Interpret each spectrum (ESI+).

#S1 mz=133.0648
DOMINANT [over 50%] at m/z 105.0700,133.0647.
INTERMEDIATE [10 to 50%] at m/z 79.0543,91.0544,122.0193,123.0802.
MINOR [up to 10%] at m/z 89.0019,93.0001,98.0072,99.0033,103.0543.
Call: Ion formula C9H9O+; adduct and structure open. Eluted at 313 s.
Peaks:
- 133.0647 C9H9O+ (precursor)
- 105.0700 C8H9+
- 103.0543 C8H7+
- 91.0544 C7H7+
- 79.0543 C6H7+

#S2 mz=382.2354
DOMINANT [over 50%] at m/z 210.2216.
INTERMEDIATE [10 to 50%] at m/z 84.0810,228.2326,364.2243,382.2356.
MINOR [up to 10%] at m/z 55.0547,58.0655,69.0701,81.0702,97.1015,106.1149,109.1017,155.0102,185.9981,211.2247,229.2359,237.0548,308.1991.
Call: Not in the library, but it fragments like LPE O-16:1 offset by -56.0626 = -C4H8. That gives C17H36NO6P ([M+H]+). Most simply C4H8 fewer (shorter chain), position undetermined. The link is tentative. Eluted at 310 s.
Peaks:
- 382.2356 C17H37NO6P+ (precursor)
- 364.2243 C17H35NO5P+
- 308.1991 C14H31NO4P+
- 228.2326 C14H30NO+
- 210.2216 C14H28N+
- 155.0102 C3H8O5P+
- 97.1015 C7H13+
- 84.0810 C5H10N+
- 81.0702 C6H9+
- 69.0701 C5H9+
- 55.0547 C4H7+

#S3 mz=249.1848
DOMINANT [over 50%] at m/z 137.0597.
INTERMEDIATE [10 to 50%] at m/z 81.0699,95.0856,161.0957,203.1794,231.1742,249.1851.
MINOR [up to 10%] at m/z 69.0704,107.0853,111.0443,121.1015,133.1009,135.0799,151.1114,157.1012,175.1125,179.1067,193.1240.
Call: Ion formula C16H25O2+; adduct and structure open. Eluted at 299 s.
Peaks:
- 249.1851 C16H25O2+ (precursor)
- 231.1742 C16H23O+
- 203.1794 C15H23+
- 179.1067 C11H15O2+
- 175.1125 C12H15O+
- 161.0957 C11H13O+
- 151.1114 C10H15O+
- 137.0597 C8H9O2+
- 135.0799 C9H11O+
- 133.1009 C10H13+
- 121.1015 C9H13+
- 111.0443 C6H7O2+
- 107.0853 C8H11+
- 95.0856 C7H11+
- 81.0699 C6H9+
- 69.0704 C5H9+

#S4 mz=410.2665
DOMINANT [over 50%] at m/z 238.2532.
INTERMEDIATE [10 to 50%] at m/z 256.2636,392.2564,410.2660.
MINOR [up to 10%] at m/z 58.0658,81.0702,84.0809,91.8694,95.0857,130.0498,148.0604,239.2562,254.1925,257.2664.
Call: [M+H]+ of LPE O-14:1, C19H40NO6P. Eluted at 342 s.
Peaks:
- 410.2660 C19H41NO6P+ (precursor)
- 392.2564 C19H39NO5P+
- 256.2636 C16H34NO+
- 238.2532 C16H32N+
- 130.0498 C5H8NO3+
- 84.0809 C5H10N+
- 81.0702 C6H9+

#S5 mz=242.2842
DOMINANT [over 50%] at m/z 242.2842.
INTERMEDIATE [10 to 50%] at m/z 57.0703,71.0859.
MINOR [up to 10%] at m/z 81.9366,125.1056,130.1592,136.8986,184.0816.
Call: Ion formula C16H36N+; adduct and structure open. Eluted at 323 s.
Peaks:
- 242.2842 C16H36N+ (precursor)
- 130.1592 C8H20N+
- 71.0859 C5H11+
- 57.0703 C4H9+

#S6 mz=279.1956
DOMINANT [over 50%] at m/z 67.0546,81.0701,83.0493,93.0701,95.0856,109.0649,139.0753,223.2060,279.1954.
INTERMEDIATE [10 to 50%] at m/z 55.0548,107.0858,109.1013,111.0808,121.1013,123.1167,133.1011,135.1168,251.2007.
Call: Ion formula C17H27O3+; adduct and structure open. Eluted at 311 s.
Peaks:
- 279.1954 C17H27O3+ (precursor)
- 251.2007 C16H27O2+
- 223.2060 C15H27O+
- 139.0753 C8H11O2+
- 135.1168 C10H15+
- 133.1011 C10H13+
- 123.1167 C9H15+
- 121.1013 C9H13+
- 111.0808 C7H11O+
- 109.1013 C8H13+
- 109.0649 C7H9O+
- 107.0858 C8H11+
- 95.0856 C7H11+
- 93.0701 C7H9+
- 83.0493 C5H7O+
- 81.0701 C6H9+
- 67.0546 C5H7+
- 55.0548 C4H7+

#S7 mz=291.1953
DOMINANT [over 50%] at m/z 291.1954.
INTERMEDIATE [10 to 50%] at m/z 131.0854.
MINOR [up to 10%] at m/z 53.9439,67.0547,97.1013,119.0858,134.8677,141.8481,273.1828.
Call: Ion formula C18H27O3+; adduct and structure open. Eluted at 345 s.
Candidates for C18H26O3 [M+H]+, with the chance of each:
- C=CCC1C2CC3(OCCO3)C(=C)C2(CC=O)CC1(C)C, p=11%
- Ecklonialactone A, CCC1OC(=O)CCCCC=CCC=CC2C1CC1OC12, p=7%
- other, p=82%
Peaks:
- 291.1954 C18H27O3+ (precursor)
- 131.0854 C10H11+
- 119.0858 C9H11+
- 97.1013 C7H13+
- 67.0547 C5H7+

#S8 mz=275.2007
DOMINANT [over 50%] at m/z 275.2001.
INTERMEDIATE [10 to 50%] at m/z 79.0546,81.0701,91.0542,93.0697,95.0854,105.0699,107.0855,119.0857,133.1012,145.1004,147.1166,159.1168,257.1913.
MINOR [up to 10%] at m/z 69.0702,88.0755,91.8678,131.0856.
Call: Ion formula C18H27O2+; adduct and structure open. Eluted at 327 s.
Peaks:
- 275.2001 C18H27O2+ (precursor)
- 159.1168 C12H15+
- 147.1166 C11H15+
- 145.1004 C11H13+
- 133.1012 C10H13+
- 131.0856 C10H11+
- 119.0857 C9H11+
- 107.0855 C8H11+
- 105.0699 C8H9+
- 95.0854 C7H11+
- 93.0697 C7H9+
- 91.0542 C7H7+
- 81.0701 C6H9+
- 79.0546 C6H7+
- 69.0702 C5H9+

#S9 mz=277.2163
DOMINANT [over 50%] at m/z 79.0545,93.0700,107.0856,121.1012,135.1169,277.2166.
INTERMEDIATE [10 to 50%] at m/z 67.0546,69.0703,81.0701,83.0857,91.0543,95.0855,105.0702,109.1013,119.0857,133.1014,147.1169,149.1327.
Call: Ion formula C18H29O2+; adduct and structure open. Eluted at 358 s.
Peaks:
- 277.2166 C18H29O2+ (precursor)
- 149.1327 C11H17+
- 147.1169 C11H15+
- 135.1169 C10H15+
- 133.1014 C10H13+
- 121.1012 C9H13+
- 119.0857 C9H11+
- 109.1013 C8H13+
- 107.0856 C8H11+
- 105.0702 C8H9+
- 95.0855 C7H11+
- 93.0700 C7H9+
- 91.0543 C7H7+
- 83.0857 C6H11+
- 81.0701 C6H9+
- 79.0545 C6H7+
- 69.0703 C5H9+
- 67.0546 C5H7+

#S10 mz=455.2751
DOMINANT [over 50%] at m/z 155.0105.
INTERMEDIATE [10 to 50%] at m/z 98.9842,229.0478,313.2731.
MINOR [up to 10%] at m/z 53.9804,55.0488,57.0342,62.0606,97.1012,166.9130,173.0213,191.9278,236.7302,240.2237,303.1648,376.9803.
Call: Ion C21H44O8P+, likely [M+H]+ of C21H43O8P; structure open. Likely class: Glycerophospholipids. Eluted at 372 s.
Peaks:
- 313.2731 C19H37O3+
- 229.0478 C6H14O7P+
- 173.0213 C3H10O6P+
- 155.0105 C3H8O5P+
- 98.9842 H4O4P+
- 97.1012 C7H13+
- 57.0342 C3H5O+

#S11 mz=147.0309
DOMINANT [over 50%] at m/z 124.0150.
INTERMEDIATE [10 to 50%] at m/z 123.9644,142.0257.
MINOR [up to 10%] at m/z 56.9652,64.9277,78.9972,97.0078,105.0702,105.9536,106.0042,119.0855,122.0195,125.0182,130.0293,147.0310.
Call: No confident match or formula. Eluted at 388 s.

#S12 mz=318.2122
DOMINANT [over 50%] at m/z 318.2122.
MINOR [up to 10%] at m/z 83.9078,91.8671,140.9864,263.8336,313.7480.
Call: Not annotated. Eluted at 387 s.

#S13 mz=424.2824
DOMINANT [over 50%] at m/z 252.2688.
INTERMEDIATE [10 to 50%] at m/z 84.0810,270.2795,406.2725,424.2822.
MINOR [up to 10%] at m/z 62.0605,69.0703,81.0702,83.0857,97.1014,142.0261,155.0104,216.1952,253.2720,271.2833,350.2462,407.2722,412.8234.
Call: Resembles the [M+H]+ spectrum of LPE O-16:1 (m/z 438.2979); the precursor differs by -CH2. Likely C20H42NO6P, observed as [M+H]+. Probably one CH2 fewer (demethylated form or lower homolog); the site is not known. The formula is firmer than the structure. Eluted at 359 s.
Peaks:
- 424.2822 C20H43NO6P+ (precursor)
- 406.2725 C20H41NO5P+
- 350.2462 C17H37NO4P+
- 270.2795 C17H36NO+
- 252.2688 C17H34N+
- 155.0104 C3H8O5P+
- 142.0261 C2H9NO4P+
- 97.1014 C7H13+
- 84.0810 C5H10N+
- 83.0857 C6H11+
- 81.0702 C6H9+
- 69.0703 C5H9+

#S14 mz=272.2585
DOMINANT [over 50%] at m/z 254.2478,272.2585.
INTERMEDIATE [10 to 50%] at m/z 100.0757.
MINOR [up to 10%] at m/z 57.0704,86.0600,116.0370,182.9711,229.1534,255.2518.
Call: Ion C16H34NO2+, likely [M+H]+ of C16H33NO2; structure open. Eluted at 311 s.
Candidates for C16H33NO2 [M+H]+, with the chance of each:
- CCCCCCCCCCCCN1CCOC(O)C1 (in silico), p=11%
- other, p=89%
Peaks:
- 272.2585 C16H34NO2+ (precursor)
- 254.2478 C16H32NO+
- 100.0757 C5H10NO+
- 86.0600 C4H8NO+
- 57.0704 C4H9+

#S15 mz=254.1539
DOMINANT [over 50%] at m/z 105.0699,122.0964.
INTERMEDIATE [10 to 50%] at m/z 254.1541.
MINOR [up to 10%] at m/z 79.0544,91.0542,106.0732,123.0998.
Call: Ion C17H20NO+, likely [M+H]+ of C17H19NO; structure open. Eluted at 301 s.
Peaks:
- 254.1541 C17H20NO+ (precursor)
- 122.0964 C8H12N+
- 105.0699 C8H9+

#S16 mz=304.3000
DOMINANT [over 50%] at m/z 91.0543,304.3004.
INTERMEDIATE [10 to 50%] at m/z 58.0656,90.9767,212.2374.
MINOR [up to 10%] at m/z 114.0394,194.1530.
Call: [M]+ of C21H38N: Benzododecinium, CCCCCCCCCCCC[N+](C)(C)Cc1ccccc1, or an isomer much like it. Likely class: Benzene and substituted derivatives. Eluted at 377 s.
Candidates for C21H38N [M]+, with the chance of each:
- Benzododecinium, CCCCCCCCCCCC[N+](C)(C)Cc1ccccc1, p=95%
- other, p=5%
Peaks:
- 304.3004 C21H38N+ (precursor)
- 212.2374 C14H30N+
- 91.0543 C7H7+
- 58.0656 C3H8N+

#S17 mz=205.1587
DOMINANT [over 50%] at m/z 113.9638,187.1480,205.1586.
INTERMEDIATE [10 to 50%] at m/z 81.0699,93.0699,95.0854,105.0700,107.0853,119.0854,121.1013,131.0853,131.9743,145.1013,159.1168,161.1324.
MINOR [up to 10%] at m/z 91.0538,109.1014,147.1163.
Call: Ion formula C14H21O+; adduct and structure open. Eluted at 304 s.
Peaks:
- 205.1586 C14H21O+ (precursor)
- 187.1480 C14H19+
- 161.1324 C12H17+
- 159.1168 C12H15+
- 147.1163 C11H15+
- 145.1013 C11H13+
- 131.0853 C10H11+
- 121.1013 C9H13+
- 119.0854 C9H11+
- 109.1014 C8H13+
- 107.0853 C8H11+
- 105.0700 C8H9+
- 95.0854 C7H11+
- 93.0699 C7H9+
- 91.0538 C7H7+
- 81.0699 C6H9+

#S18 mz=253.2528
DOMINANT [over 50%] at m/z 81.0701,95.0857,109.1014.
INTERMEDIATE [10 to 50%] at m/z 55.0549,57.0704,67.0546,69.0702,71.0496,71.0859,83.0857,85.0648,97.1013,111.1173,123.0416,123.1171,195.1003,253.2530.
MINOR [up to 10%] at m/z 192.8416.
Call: Ion formula C17H33O+; adduct and structure open. Eluted at 380 s.
Peaks:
- 253.2530 C17H33O+ (precursor)
- 123.1171 C9H15+
- 111.1173 C8H15+
- 109.1014 C8H13+
- 97.1013 C7H13+
- 95.0857 C7H11+
- 85.0648 C5H9O+
- 83.0857 C6H11+
- 81.0701 C6H9+
- 71.0859 C5H11+
- 71.0496 C4H7O+
- 69.0702 C5H9+
- 67.0546 C5H7+
- 57.0704 C4H9+
- 55.0549 C4H7+

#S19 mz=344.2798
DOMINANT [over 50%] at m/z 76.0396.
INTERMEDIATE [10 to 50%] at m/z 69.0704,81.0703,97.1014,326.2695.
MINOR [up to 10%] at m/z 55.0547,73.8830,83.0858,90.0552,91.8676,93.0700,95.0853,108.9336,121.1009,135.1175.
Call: Ion formula C19H38NO4+; adduct and structure open. Likely class: Carboxylic acids and derivatives. Eluted at 403 s.
Peaks:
- 326.2695 C19H36NO3+
- 135.1175 C10H15+
- 121.1009 C9H13+
- 97.1014 C7H13+
- 95.0853 C7H11+
- 93.0700 C7H9+
- 90.0552 C3H8NO2+
- 83.0858 C6H11+
- 81.0703 C6H9+
- 76.0396 C2H6NO2+
- 69.0704 C5H9+
- 55.0547 C4H7+

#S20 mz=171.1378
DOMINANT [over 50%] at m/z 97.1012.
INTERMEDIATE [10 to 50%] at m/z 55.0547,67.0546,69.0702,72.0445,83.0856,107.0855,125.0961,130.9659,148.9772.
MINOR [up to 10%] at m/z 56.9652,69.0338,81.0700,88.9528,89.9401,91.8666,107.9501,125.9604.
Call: Ion formula C10H19O2+; adduct and structure open. Eluted at 272 s.
Peaks:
- 125.0961 C8H13O+
- 107.0855 C8H11+
- 97.1012 C7H13+
- 83.0856 C6H11+
- 81.0700 C6H9+
- 69.0702 C5H9+
- 69.0338 C4H5O+
- 67.0546 C5H7+
- 55.0547 C4H7+

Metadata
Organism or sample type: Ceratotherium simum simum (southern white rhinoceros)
MS platform: Q Exactive
Study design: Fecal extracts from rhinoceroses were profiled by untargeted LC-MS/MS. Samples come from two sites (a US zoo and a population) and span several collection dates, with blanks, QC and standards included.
This injection: method: C18 reverse phase, positive ESI, Q Exactive; latitude and longitude as deposited: 32.88 N, 117.23 W; setting: zoo; extract: methanol-water (1:1); sex: female; health: healthy; material: feces
Study: SD Zoo - Rhino fecal samples 2019
